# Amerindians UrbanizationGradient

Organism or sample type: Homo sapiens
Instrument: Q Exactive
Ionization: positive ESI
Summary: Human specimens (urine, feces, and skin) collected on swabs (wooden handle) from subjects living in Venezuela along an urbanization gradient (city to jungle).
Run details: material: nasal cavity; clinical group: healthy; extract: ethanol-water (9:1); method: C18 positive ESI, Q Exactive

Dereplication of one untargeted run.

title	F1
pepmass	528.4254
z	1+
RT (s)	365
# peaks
493.3891   159 [C30H53O5+ loss of H2O + NH3] / 227.1281   174 [C12H19O4+] / 209.1175   1000 [C12H17O3+] / 191.1068   324 [C12H15O2+] / 181.1225   67 [C11H17O2+] /
167.1069   519 [C10H15O2+] / 163.1119   170 [C11H15O+] / 149.0963   208 / 145.1014   47 [C11H13+] / 139.0755   43 [C8H11O2+] /
129.0547   110 [C6H9O3+] / 121.1013   58 / 109.1013   47 [C8H13+] / 107.0857   49 [C8H11+] / 101.0598   197 [C5H9O2+] /
99.0441   84 [C5H7O2+] / 95.0856   51 [C7H11+] / 81.0701   536 [C6H9+]
Interpretation: Likely formula C30H54O6 ([M+NH4]+, ion C30H58NO6+). Confidence 0.96.

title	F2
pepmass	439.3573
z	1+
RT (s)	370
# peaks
439.3580   553 [precursor] / 421.3463   151 [C30H45O+ loss of H2O] / 405.3733   121 / 231.2109   135 [C17H27+] / 147.1171   127 [C11H15+] /
123.1169   154 [C9H15+] / 121.1012   247 / 109.1013   286 [C8H13+] / 107.0856   146 [C8H11+] / 97.1012   133 [C7H13+] /
95.0856   447 [C7H11+] / 87.0442   1000 [C4H7O2+] / 85.1013   122 [C6H13+] / 83.0857   162 [C6H11+] / 81.0702   259 [C6H9+] /
71.0859   134 [C5H11+] / 69.0704   160 [C5H9+] / 57.0705   177 [C4H9+]
Interpretation: Composition C30H47O2+; not identified further. Confidence 1.00.

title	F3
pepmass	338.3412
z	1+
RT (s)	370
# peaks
338.3419   1000 [precursor] / 321.3151   375 [C22H41O+ loss of NH3] / 303.3043   298 [C22H39+ loss of H2O + NH3] / 149.1328   259 [C11H17+] / 135.1171   388 [C10H15+] /
121.1013   300 / 114.0915   233 [C6H12NO+] / 111.1169   294 [C8H15+] / 109.1013   314 [C8H13+] / 97.1013   665 [C7H13+] /
95.0856   436 [C7H11+] / 85.1014   213 [C6H13+] / 83.0858   647 [C6H11+] / 81.0701   375 [C6H9+] / 71.0859   381 [C5H11+] /
69.0703   708 [C5H9+] / 57.0704   413 [C4H9+] / 55.0547   225 [C4H7+]
Interpretation: Composition C22H44NO+; not identified further. Confidence 1.00.

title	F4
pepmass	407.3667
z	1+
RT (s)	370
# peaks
407.3703   1000 [precursor] / 269.2263   262 [C20H29+] / 203.1795   372 [C15H23+] / 161.1327   262 [C12H17+] / 149.1328   560 [C11H17+] /
147.1170   341 [C11H15+] / 137.1324   229 [C10H17+] / 135.1169   397 [C10H15+] / 133.1012   293 / 123.1168   385 [C9H15+] /
121.1014   421 / 119.0857   244 [C9H11+] / 109.1013   572 [C8H13+] / 107.0857   339 [C8H11+] / 95.0856   786 [C7H11+] /
81.0701   485 [C6H9+] / 69.0703   231 [C5H9+] / 57.0704   227 [C4H9+]
Interpretation: Composition C30H47+; not identified further. Confidence 0.97.

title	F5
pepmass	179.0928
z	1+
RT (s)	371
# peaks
179.0932   134 [precursor] / 161.1330   34 / 138.0660   33 / 137.0823   1000 [C6H9N4+ loss of C2H2O] / 120.0547   63 /
119.0857   76 / 119.0493   358 / 96.0556   58 [C4H6N3+ loss of C4H5NO] / 95.0606   263 [C5H7N2+ loss of C3H4N2O] / 91.0543   113 /
88.0218   30 / 68.0499   71 [C4H6N+] / 58.0656   177 [C3H8N+]
Interpretation: Composition C8H11N4O+; not identified further. Confidence 0.99.

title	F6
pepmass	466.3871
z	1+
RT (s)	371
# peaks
239.1491   108 / 193.1225   585 [C12H17O2+] / 175.1121   556 [C12H15O+] / 157.1016   215 [C12H13+] / 147.1171   317 [C11H15+] /
133.1013   864 / 133.0866   113 / 119.0858   191 [C9H11+] / 105.0701   348 [C8H9+] / 101.0600   196 [C5H9O2+] /
99.0442   1000 [C5H7O2+] / 95.0856   111 [C7H11+] / 93.0701   153 [C7H9+] / 89.0598   138 / 81.0701   110 [C6H9+] /
79.0546   135 [C6H7+] / 57.0705   98 [C4H9+] / 55.0548   202 [C4H7+]
Interpretation: Likely formula C28H48O4 ([M+NH4]+, ion C28H52NO4+). Confidence 0.96.

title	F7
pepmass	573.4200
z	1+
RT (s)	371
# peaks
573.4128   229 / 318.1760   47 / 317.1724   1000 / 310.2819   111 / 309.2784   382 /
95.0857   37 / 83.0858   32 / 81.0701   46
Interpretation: Unassigned.

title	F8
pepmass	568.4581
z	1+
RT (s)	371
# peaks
295.1899   310 [C17H27O4+] / 277.1795   345 [C17H25O3+] / 259.1693   169 [C17H23O2+] / 213.1123   147 [C11H17O4+] / 195.1017   1000 [C11H15O3+] /
183.1017   247 [C10H15O3+] / 177.0912   111 [C11H13O2+] / 169.0861   111 [C9H13O3+] / 167.1068   483 [C10H15O2+] / 153.0911   193 [C9H13O2+] /
151.1119   241 [C10H15O+] / 151.0756   86 [C9H11O2+] / 149.0962   198 / 145.1013   110 [C11H13+] / 139.1118   99 [C9H15O+] /
139.0754   96 [C8H11O2+] / 133.1012   153 / 125.0962   197
Interpretation: Likely formula C33H58O6 ([M+NH4]+, ion C33H62NO6+). Confidence 0.98.
